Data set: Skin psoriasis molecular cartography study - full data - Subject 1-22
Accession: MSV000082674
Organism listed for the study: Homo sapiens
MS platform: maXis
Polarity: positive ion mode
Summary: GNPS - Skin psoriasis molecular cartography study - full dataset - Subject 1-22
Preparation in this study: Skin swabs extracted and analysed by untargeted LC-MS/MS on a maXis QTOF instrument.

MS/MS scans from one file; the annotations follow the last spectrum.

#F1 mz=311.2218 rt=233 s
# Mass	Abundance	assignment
109.1012	24	C8H13+
127.1100	16
155.1081	25
169.1240	25
175.1447	17
189.1276	18
193.1583	19	C13H21O+
211.1710	82	C13H23O2+
275.1994	61	C18H27O2+ (loss of 2 H2O)
293.2113	100	C18H29O3+ (loss of H2O)
294.2189	22	C18H30O3+•
295.1910	26	C17H27O4+ (loss of CH4)
309.2225	35
311.2243	75	precursor
#F2 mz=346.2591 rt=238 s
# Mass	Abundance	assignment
105.0684	6
123.0814	7	C8H11O+
155.1078	6	C9H15O2+
169.1226	5	C10H17O2+
193.1569	8
211.1689	24	C13H23O2+
275.2037	17
293.2132	22	C18H29O3+ (loss of 2 H2O + NH3)
294.2145	8
309.2043	7
311.2220	100	C18H31O4+ (loss of H2O + NH3)
312.2232	23
327.1795	5
346.2594	11	precursor
#F3 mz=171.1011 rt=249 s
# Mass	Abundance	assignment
79.0537	4	C6H7+ (loss of C3H8O3)
80.0575	3
97.0282	3	C5H5O2+ (loss of C4H10O)
99.0432	14	C5H7O2+ (loss of C4H8O)
101.0224	22	C4H5O3+ (loss of C5H10)
107.0858	32	C8H11+ (loss of CH2O2 + H2O)
109.1001	3	C8H13+ (loss of CH2O3)
111.0428	16
115.0383	5	C5H7O3+ (loss of C4H8)
125.0951	13	C8H13O+ (loss of CH2O2)
135.0799	8	C9H11O+ (loss of 2 H2O)
153.0902	8	C9H13O2+ (loss of H2O)
153.1266	3
171.1012	100	precursor
#F4 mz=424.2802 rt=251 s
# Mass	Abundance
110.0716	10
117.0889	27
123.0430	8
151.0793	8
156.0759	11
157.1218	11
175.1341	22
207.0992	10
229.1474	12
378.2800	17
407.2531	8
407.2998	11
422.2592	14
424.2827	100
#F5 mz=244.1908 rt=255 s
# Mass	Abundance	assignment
95.0480	2
97.1014	3
107.0851	5	C8H11+
114.0912	2
121.1029	4
163.1486	14	C12H19+ (loss of CH7NO3)
180.1746	14	C12H22N+ (loss of CH2O2 + H2O)
181.1777	4
198.1881	3
208.1698	3
209.1556	3
226.1803	100	C13H24NO2+ (loss of H2O)
227.1823	12
244.1913	9	precursor
#F6 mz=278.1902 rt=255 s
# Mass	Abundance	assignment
91.0511	2
105.0698	5	C8H9+
117.0702	4	C9H9+
155.0894	2
191.0861	6	C15H11+ (loss of C5H13N)
192.0912	2
193.0988	2
203.0883	5
204.0922	2
205.0995	7
218.1076	5	C17H14+•
233.1322	17	C18H17+ (loss of C2H7N)
234.1373	4
278.1898	100	precursor
#F7 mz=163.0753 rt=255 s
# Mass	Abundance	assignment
105.0336	52	C7H5O+ (loss of C3H6O)
106.0386	3
127.0923	4
131.0525	3
134.0363	3
147.1053	3
163.0752	100	precursor
#F8 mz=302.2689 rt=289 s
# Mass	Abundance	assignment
226.2159	60	C14H28NO+ (loss of C3H8O2)
227.2229	12
236.2384	18	C16H30N+ (loss of CH6O3)
248.2405	11
249.2238	9
264.2309	12
266.2484	100	C17H32NO+ (loss of 2 H2O)
267.2510	19
268.2604	7
284.2232	9
284.2578	33	C17H34NO2+ (loss of H2O)
285.2637	9
300.2511	7
302.2679	27	precursor
#F9 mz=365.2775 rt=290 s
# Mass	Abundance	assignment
126.0521	8	C4H9NNaO2+
167.0734	3
173.1263	2
191.1084	2
235.1658	3	C13H24NaO2+
240.2326	15	C15H30NO+
262.2146	15	C15H29NNaO+
307.2733	24
308.2806	7
349.2111	3
349.2577	3
363.2119	2
363.2471	2
365.2777	100	precursor
#F10 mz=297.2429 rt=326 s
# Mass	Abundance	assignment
93.0676	14
95.0847	17	C7H11+
109.0992	10
135.0742	11
135.1163	9	C10H15+
163.1492	9	C12H19+
261.2219	25	C18H29O+ (loss of 2 H2O)
263.2016	11	C17H27O2+ (loss of CH6O)
279.2305	100	C18H31O2+ (loss of H2O)
280.2364	14
280.2673	11
281.2047	10
295.2249	11
297.2436	49	precursor
#F11 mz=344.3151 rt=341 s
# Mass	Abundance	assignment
95.0852	4	C7H11+
163.0743	7
225.2214	3
242.2517	5
278.2856	16	C19H36N+ (loss of CH6O3)
288.2640	3
289.2711	3
290.2806	5
306.2796	12
308.2945	100	C20H38NO+ (loss of 2 H2O)
309.2959	15
326.3036	19	C20H40NO2+ (loss of H2O)
327.3103	3
344.3174	20	precursor
#F12 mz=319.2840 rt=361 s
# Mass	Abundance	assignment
85.1009	12	C6H13+
89.0605	46
89.1080	4
95.0866	5	C7H11+
97.0987	5
107.0695	13	C4H11O3+
133.0866	33
137.1311	4
151.0957	100	C6H15O4+
152.0990	13
169.1945	5	C12H25+
213.2182	5
299.2603	5
319.2842	54	precursor
#F13 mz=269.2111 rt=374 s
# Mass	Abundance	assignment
93.0714	11
97.0646	13	C6H9O+
109.1002	11	C8H13+
121.1019	28	C9H13+
123.1168	18	C9H15+
135.1185	21
149.1330	14	C11H17+
155.1435	30	C10H19O+
205.1957	100	C15H25+ (loss of CH2O2 + H2O)
206.1998	15
215.1798	52	C16H23+ (loss of 3 H2O)
233.1894	47	C16H25O+ (loss of 2 H2O)
251.2009	27	C16H27O2+ (loss of H2O)
269.2093	22	precursor
#F14 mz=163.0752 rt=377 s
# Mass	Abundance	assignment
92.0556	1
105.0328	43	C7H5O+ (loss of C3H6O)
106.0388	2
121.0979	1
163.0749	100	precursor
#F15 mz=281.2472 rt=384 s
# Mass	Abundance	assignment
95.0870	17
97.1025	47	C7H13+
109.1013	55	C8H13+
111.1158	55	C8H15+
123.1173	17	C9H15+
125.1328	23	C9H17+
133.0993	28
165.1264	36	C11H17O+
171.1384	17	C10H19O2+
179.1431	20	C12H19O+
237.2215	20	C16H29O+ (loss of C2H4O)
245.2243	36
263.2361	100	C18H31O+ (loss of H2O)
281.2440	36
#F16 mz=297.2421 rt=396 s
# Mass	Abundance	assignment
95.0873	7
107.0828	6
109.1003	13	C8H13+
123.1152	15
127.1120	6	C8H15O+
137.1299	7
155.1436	7	C10H19O+
169.1222	43	C10H17O2+
183.1359	14
261.2182	6
277.2159	11
279.2321	100	C18H31O2+ (loss of H2O)
280.2356	18
297.2423	15	precursor
#F17 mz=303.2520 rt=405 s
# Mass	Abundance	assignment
93.0691	6
95.0862	28	C7H11+
109.1021	8	C8H13+
111.1173	6	C8H15+
123.1153	12
137.1307	11
193.1912	8
211.2053	94	C14H27O+ (loss of C3H8O3)
212.2083	15
229.2193	11
247.2293	12
285.2428	100	C17H33O3+ (loss of H2O)
286.2441	26
303.2547	8	precursor
#F18 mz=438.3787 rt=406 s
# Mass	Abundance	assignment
85.1007	2
89.0603	2
113.1322	3
133.0867	17
151.0928	2
177.1130	6
221.1421	1
239.1483	20	C10H23O6+
240.1533	2
279.2309	2
421.3531	100	C23H49O6+ (loss of NH3)
422.3567	19
423.3632	3
438.3798	18	precursor
#F19 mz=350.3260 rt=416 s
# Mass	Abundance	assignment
89.0587	3
99.1161	3
113.1348	2
127.1499	3
133.0851	8
151.0962	39	C6H15O4+
152.1027	5
157.1197	3
177.1146	2
271.2630	2
333.2989	100	C19H41O4+ (loss of NH3)
334.3048	17
335.3076	2
350.3252	6	precursor
#F20 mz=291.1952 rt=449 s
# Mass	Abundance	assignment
101.0618	2
109.0663	1
125.0599	1
133.0634	5
137.0596	1
161.0594	100	C10H9O2+
162.0637	15
163.0619	1
178.8793	1
179.0193	1
179.0702	84	C10H11O3+
180.0706	13
181.1246	1
184.8684	1
#F21 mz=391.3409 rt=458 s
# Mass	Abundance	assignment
85.1033	7
89.0603	6
90.0640	5
109.1031	4
133.0865	25
171.0744	4
177.1091	12
195.1221	76	C8H19O5+
196.1239	6
251.0426	7
269.2539	4
389.2523	48
389.3897	16
391.3393	100	precursor
#F22 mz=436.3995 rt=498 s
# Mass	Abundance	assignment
89.0603	2
107.0719	1
133.0859	9
151.0954	2
177.1136	3
195.1223	13	C8H19O5+
196.1224	1
225.2596	1
313.3184	1
419.3726	100	C24H51O5+ (loss of NH3)
419.4571	1
420.3764	24
421.3783	4
436.4020	3	precursor

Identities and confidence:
F1 (311.2218): Ion formula C18H31O4+; adduct and structure open.
F2 (346.2591): C18H36NO5+; most likely C18H32O5 as [M+NH4]+. No structure assigned.
F3 (171.1011): C9H15O3+; most likely C9H14O3 as [M+H]+. No structure assigned.
F4 (424.2802): Unassigned.
F5 (244.1908): C13H26NO3+; most likely C13H25NO3 as [M+H]+. No structure assigned.
F6 (278.1902): Ion formula C20H24N+; adduct and structure open. Class: Dibenzocycloheptenes.
F7 (163.0753): Ion formula C10H11O2+; adduct and structure open.
Possible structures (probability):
Allyl benzoate, C=CCOC(=O)c1ccccc1 as [M+H]+: 0.21
Benzoylacetone, CC(=O)CC(=O)c1ccccc1 as [M+H]+: 0.11
3-hydroxypropyl benzoate, O=C(OCCCO)c1ccccc1 as [M+H-H2O]+: 0.06
none of these: 0.62
F8 (302.2689): C17H36NO3+; most likely C17H35NO3 as [M+H]+. No structure assigned.
Possible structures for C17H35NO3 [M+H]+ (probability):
2-(hydroxymethyl)-6-undecylpiperidine-3,4-diol, CCCCCCCCCCCC1CC(O)C(O)C(CO)N1: 0.07
2-dodecyl-5-(hydroxymethyl)pyrrolidine-3,4-diol, CCCCCCCCCCCCC1NC(CO)C(O)C1O: 0.06
none of these: 0.87
F9 (365.2775): Lauramidopropyl betaine, CCCCCCCCCCCC(=O)NCCC[N+](C)(C)CC(=O)[O-] or a close isomer (C19H38N2O3, [M+Na]+).
Possible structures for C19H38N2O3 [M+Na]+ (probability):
Lauramidopropyl betaine, CCCCCCCCCCCC(=O)NCCC[N+](C)(C)CC(=O)[O-]: 1.00
none of these: 0.00
F10 (297.2429): Ion formula C18H33O3+; adduct and structure open.
F11 (344.3151): C20H42NO3+; most likely C20H41NO3 as [M+H]+. No structure assigned.
F12 (319.2840): Ion formula C18H39O4+; adduct and structure open. Class: Organooxygen compounds.
F13 (269.2111): Ion formula C16H29O3+; adduct and structure open.
F14 (163.0752): Ion formula C10H11O2+; adduct and structure open. Possibly formed in the source.
F15 (281.2472): Ion formula C18H33O2+; adduct and structure open.
F16 (297.2421): Ion formula C18H33O3+; adduct and structure open.
F17 (303.2520): Lipid MG 14:0 (C17H34O4, [M+H]+), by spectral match.
F18 (438.3787): C23H52NO6+; most likely C23H48O6 as [M+NH4]+. No structure assigned. Class: Organooxygen compounds.
Possible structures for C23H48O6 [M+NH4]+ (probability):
2-[2-[2-[2-(2-tridecoxyethoxy)ethoxy]ethoxy]ethoxy]ethanol, CCCCCCCCCCCCCOCCOCCOCCOCCOCCO: 0.37
CCCCCCCCCCC(C)COCCOCCOCCOCCOCCO (in silico): 0.03
none of these: 0.60
F19 (350.3260): C19H44NO4+; most likely C19H40O4 as [M+NH4]+. No structure assigned. Class: Organooxygen compounds.
Possible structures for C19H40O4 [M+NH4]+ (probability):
2-[2-(2-tridecoxyethoxy)ethoxy]ethanol, CCCCCCCCCCCCCOCCOCCOCCO: 0.50
2-[2-[2-(11-methyldodecoxy)ethoxy]ethoxy]ethanol, CC(C)CCCCCCCCCCOCCOCCOCCO: 0.08
none of these: 0.42
F20 (291.1952): C18H26O3, seen as [M+H]+. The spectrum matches Octinoxate, CCCCC(CC)COC(=O)C=Cc1ccc(OC)cc1 (MSI level 2). Belongs to Cinnamic acids and derivatives.
F21 (391.3409): C22H47O5+; most likely C22H46O5 as [M+H]+. No structure assigned. Class: Organooxygen compounds.
Possible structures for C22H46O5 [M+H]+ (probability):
2-[2-[2-(2-tetradecoxyethoxy)ethoxy]ethoxy]ethanol, CCCCCCCCCCCCCCOCCOCCOCCOCCO: 0.38
2-[2-[2-(2-tetradecan-6-yloxyethoxy)ethoxy]ethoxy]ethanol, CCCCCCCCC(CCCCC)OCCOCCOCCOCCO: 0.07
1-[2-[2-[2-(2-hexoxyethoxy)ethoxy]ethoxy]ethoxy]octane, CCCCCCCCOCCOCCOCCOCCOCCCCCC: 0.06
2-[2-[2-(2-tetradecan-7-yloxyethoxy)ethoxy]ethoxy]ethanol, CCCCCCCC(CCCCCC)OCCOCCOCCOCCO: 0.04
1-[2-[2-[2-(2-heptoxyethoxy)ethoxy]ethoxy]ethoxy]heptane, CCCCCCCOCCOCCOCCOCCOCCCCCCC: 0.04
none of these: 0.41
F22 (436.3995): C24H54NO5+; most likely C24H50O5 as [M+NH4]+. No structure assigned. Class: Organooxygen compounds.
Possible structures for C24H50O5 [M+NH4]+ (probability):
2-[2-[2-(2-hexadecoxyethoxy)ethoxy]ethoxy]ethanol, CCCCCCCCCCCCCCCCOCCOCCOCCOCCO: 0.50
none of these: 0.50
